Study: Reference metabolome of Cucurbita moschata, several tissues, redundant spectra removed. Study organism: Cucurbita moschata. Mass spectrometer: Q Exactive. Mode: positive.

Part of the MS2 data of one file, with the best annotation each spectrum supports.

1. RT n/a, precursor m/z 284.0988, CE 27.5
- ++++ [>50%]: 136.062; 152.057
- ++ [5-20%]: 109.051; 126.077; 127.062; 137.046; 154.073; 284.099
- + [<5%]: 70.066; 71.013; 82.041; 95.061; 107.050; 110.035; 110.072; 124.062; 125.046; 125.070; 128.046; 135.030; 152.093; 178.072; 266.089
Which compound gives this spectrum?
The ion is C10H14N5O5+. (p = 0.99).
Peak formulas, by exact mass: 284.099 C10H14N5O5+ (precursor); 154.073 C5H8N5O+; 152.057 C5H6N5O+; 136.062 C5H6N5+; 135.030 C5H3N4O+; 127.062 C4H7N4O+; 125.046 C4H5N4O+; 110.035 C4H4N3O+; 109.051 C4H5N4+

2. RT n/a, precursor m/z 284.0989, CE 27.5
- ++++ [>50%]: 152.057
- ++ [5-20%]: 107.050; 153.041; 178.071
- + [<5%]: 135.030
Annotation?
C10H14N5O5+; most likely C10H13N5O5 as [M+H]+. No structure assigned. (p = 0.99).
Candidates for C10H13N5O5 [M+H]+, with the chance of each: Guanosine, Nc1nc2c(ncn2C2OC(CO)C(O)C2O)c(=O)[nH]1, p=0.43; none of these, p=0.57
Peak formulas, by exact mass: 178.071 C6H12NO5+; 153.041 C5H5N4O2+; 152.057 C5H6N5O+; 107.050 C7H7O+

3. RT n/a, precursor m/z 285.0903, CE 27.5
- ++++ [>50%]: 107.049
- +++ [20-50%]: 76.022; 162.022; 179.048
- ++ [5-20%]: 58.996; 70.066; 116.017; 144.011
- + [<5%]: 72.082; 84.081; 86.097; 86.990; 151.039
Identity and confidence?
C12H17N2O4S+; most likely C12H16N2O4S as [M+H]+. No structure assigned. Class: Carboxylic acids and derivatives. (p = 0.98).
Peak formulas, by exact mass: 179.048 C5H11N2O3S+; 162.022 C5H8NO3S+; 144.011 C5H6NO2S+; 116.017 C4H6NOS+; 107.049 C7H7O+; 76.022 C2H6NS+; 70.066 C4H8N+; 58.996 C2H3S+

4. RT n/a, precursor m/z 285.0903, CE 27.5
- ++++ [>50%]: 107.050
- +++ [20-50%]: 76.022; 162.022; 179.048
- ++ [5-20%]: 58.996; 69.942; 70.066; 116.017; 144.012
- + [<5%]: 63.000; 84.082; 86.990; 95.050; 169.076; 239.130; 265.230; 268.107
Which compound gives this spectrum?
C12H17N2O4S+; most likely C12H16N2O4S as [M+H]+. No structure assigned. Class: Carboxylic acids and derivatives. (p = 0.98).
Peak formulas, by exact mass: 179.048 C5H11N2O3S+; 162.022 C5H8NO3S+; 144.012 C5H6NO2S+; 116.017 C4H6NOS+; 107.050 C7H7O+; 84.082 C5H10N+; 76.022 C2H6NS+; 70.066 C4H8N+; 58.996 C2H3S+

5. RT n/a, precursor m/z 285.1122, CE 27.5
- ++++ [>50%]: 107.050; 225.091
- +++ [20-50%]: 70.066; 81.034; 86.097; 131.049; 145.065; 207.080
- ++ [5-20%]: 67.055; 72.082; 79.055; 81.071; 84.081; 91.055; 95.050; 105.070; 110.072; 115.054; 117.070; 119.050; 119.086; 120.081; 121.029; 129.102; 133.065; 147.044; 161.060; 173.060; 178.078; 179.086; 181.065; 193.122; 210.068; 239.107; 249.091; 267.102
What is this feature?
Precursor ion composition C17H17O4+; no structure assigned.
Peak formulas, by exact mass: 267.102 C17H15O3+; 249.091 C17H13O2+; 239.107 C16H15O2+; 225.091 C15H13O2+; 207.080 C15H11O+; 181.065 C13H9O+; 179.086 C14H11+; 173.060 C11H9O2+; 161.060 C10H9O2+; 147.044 C9H7O2+; 145.065 C10H9O+; 133.065 C9H9O+; 131.049 C9H7O+; 121.029 C7H5O2+; 119.086 C9H11+; 119.050 C8H7O+; 117.070 C9H9+; 115.054 C9H7+; 107.050 C7H7O+; 105.070 C8H9+; 95.050 C6H7O+; 91.055 C7H7+; 81.071 C6H9+; 81.034 C5H5O+; 79.055 C6H7+; 67.055 C5H7+

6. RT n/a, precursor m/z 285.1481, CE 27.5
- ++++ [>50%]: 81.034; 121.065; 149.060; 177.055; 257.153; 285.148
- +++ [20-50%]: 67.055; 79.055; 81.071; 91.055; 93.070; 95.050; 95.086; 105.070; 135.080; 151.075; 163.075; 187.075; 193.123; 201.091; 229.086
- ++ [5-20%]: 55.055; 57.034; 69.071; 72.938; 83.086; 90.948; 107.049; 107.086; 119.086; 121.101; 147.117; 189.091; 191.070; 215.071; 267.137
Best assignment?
The ion is C18H21O3+. (p = 1.00).
Peak formulas, by exact mass: 285.148 C18H21O3+ (precursor); 257.153 C17H21O2+; 229.086 C14H13O3+; 215.071 C13H11O3+; 201.091 C13H13O2+; 193.123 C12H17O2+; 191.070 C11H11O3+; 189.091 C12H13O2+; 187.075 C12H11O2+; 177.055 C10H9O3+; 163.075 C10H11O2+; 151.075 C9H11O2+; 149.060 C9H9O2+; 147.117 C11H15+; 135.080 C9H11O+; 121.101 C9H13+; 121.065 C8H9O+; 119.086 C9H11+; 107.086 C8H11+; 107.049 C7H7O+; 105.070 C8H9+; 95.086 C7H11+; 95.050 C6H7O+; 93.070 C7H9+; 91.055 C7H7+; 83.086 C6H11+; 81.071 C6H9+; 81.034 C5H5O+; 79.055 C6H7+; 69.071 C5H9+; 67.055 C5H7+; 57.034 C3H5O+; 55.055 C4H7+

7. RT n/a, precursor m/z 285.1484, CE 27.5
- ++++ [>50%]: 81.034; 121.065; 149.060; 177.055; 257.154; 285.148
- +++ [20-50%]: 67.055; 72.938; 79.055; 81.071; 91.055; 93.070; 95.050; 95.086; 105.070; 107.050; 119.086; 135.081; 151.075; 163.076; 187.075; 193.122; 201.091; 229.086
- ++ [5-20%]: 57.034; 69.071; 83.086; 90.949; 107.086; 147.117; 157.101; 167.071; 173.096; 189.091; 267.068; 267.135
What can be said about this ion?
No confident match or formula.

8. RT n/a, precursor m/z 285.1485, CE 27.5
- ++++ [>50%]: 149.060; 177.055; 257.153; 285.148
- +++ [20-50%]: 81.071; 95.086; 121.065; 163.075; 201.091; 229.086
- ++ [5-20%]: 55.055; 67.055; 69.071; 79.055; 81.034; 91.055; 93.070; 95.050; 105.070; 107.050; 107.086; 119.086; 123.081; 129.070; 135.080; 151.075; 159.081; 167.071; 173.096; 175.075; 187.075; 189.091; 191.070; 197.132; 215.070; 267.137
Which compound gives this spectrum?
The ion is C18H21O3+. (p = 1.00).
Peak formulas, by exact mass: 285.148 C18H21O3+ (precursor); 229.086 C14H13O3+; 215.070 C13H11O3+; 201.091 C13H13O2+; 197.132 C15H17+; 191.070 C11H11O3+; 189.091 C12H13O2+; 187.075 C12H11O2+; 177.055 C10H9O3+; 175.075 C11H11O2+; 173.096 C12H13O+; 167.071 C9H11O3+; 163.075 C10H11O2+; 159.081 C11H11O+; 151.075 C9H11O2+; 149.060 C9H9O2+; 135.080 C9H11O+; 129.070 C10H9+; 123.081 C8H11O+; 121.065 C8H9O+; 119.086 C9H11+; 107.086 C8H11+; 107.050 C7H7O+; 105.070 C8H9+; 95.086 C7H11+; 95.050 C6H7O+; 93.070 C7H9+; 91.055 C7H7+; 81.071 C6H9+; 81.034 C5H5O+; 79.055 C6H7+; 69.071 C5H9+; 67.055 C5H7+; 55.055 C4H7+

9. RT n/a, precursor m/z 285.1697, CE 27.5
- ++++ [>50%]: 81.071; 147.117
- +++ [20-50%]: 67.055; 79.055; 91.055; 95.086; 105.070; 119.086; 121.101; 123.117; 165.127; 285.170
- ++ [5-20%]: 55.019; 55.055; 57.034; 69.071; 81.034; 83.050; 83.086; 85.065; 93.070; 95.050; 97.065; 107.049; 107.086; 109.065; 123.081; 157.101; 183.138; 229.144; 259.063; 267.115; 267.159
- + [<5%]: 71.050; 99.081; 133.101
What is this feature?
The ion is C15H25O5+. (p = 0.99).
Peak formulas, by exact mass: 285.170 C15H25O5+ (precursor); 229.144 C12H21O4+; 183.138 C11H19O2+; 165.127 C11H17O+; 157.101 C12H13+; 147.117 C11H15+; 133.101 C10H13+; 123.117 C9H15+; 123.081 C8H11O+; 121.101 C9H13+; 119.086 C9H11+; 109.065 C7H9O+; 107.086 C8H11+; 107.049 C7H7O+; 105.070 C8H9+; 99.081 C6H11O+; 97.065 C6H9O+; 95.086 C7H11+; 95.050 C6H7O+; 93.070 C7H9+; 91.055 C7H7+; 85.065 C5H9O+; 83.086 C6H11+; 83.050 C5H7O+; 81.071 C6H9+; 81.034 C5H5O+; 79.055 C6H7+; 71.050 C4H7O+; 69.071 C5H9+; 67.055 C5H7+; 57.034 C3H5O+; 55.055 C4H7+; 55.019 C3H3O+

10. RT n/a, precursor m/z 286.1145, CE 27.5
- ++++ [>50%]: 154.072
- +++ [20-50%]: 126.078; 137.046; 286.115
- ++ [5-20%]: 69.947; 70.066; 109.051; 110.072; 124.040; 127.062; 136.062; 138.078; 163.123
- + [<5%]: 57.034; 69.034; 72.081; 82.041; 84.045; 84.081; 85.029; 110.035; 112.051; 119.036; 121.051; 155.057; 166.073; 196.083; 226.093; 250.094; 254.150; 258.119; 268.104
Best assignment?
C10H16N5O5+; most likely C10H15N5O5 as [M+H]+. No structure assigned. (p = 0.98).
Candidates for C10H15N5O5 [M+H]+, with the chance of each: Nc1ncnc(NC2OC(CO)C(O)C2O)c1NC=O, p=0.04; Nc1ncnc2c1NC(O)N2C1OC(CO)C(O)C1O, p=0.04; N=C1C2N=CN(C3OC(CO)C(O)C3O)C2N=CN1O, p=0.03; none of these, p=0.89
Peak formulas, by exact mass: 286.115 C10H16N5O5+ (precursor); 154.072 C5H8N5O+; 138.078 C5H8N5+; 137.046 C5H5N4O+; 127.062 C4H7N4O+; 124.040 C6H6NO2+; 119.036 C5H3N4+; 112.051 C4H6N3O+; 110.072 C5H8N3+; 109.051 C4H5N4+; 70.066 C4H8N+

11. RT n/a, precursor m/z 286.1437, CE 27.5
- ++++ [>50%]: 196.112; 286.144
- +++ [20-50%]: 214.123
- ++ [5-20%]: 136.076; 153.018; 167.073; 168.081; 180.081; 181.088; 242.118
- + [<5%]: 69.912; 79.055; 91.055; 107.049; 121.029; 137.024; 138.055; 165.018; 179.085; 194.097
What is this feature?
C17H20NO3+; most likely C17H19NO3 as [M+H]+. No structure assigned. (p = 0.98).
Peak formulas, by exact mass: 286.144 C17H20NO3+ (precursor); 242.118 C15H16NO2+; 214.123 C14H16NO+; 196.112 C14H14N+; 194.097 C14H12N+; 180.081 C13H10N+; 168.081 C12H10N+; 167.073 C12H9N+•; 136.076 C8H10NO+; 121.029 C7H5O2+; 91.055 C7H7+

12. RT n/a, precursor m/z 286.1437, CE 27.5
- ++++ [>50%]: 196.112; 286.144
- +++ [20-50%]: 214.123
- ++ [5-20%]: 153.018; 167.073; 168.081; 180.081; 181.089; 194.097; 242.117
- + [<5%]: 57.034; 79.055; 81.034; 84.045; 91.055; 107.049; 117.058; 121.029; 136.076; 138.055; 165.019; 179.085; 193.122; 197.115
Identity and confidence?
C17H20NO3+; most likely C17H19NO3 as [M+H]+. No structure assigned. (p = 0.97).
Peak formulas, by exact mass: 286.144 C17H20NO3+ (precursor); 242.117 C15H16NO2+; 214.123 C14H16NO+; 196.112 C14H14N+; 194.097 C14H12N+; 180.081 C13H10N+; 168.081 C12H10N+; 167.073 C12H9N+•; 136.076 C8H10NO+; 121.029 C7H5O2+; 91.055 C7H7+; 81.034 C5H5O+
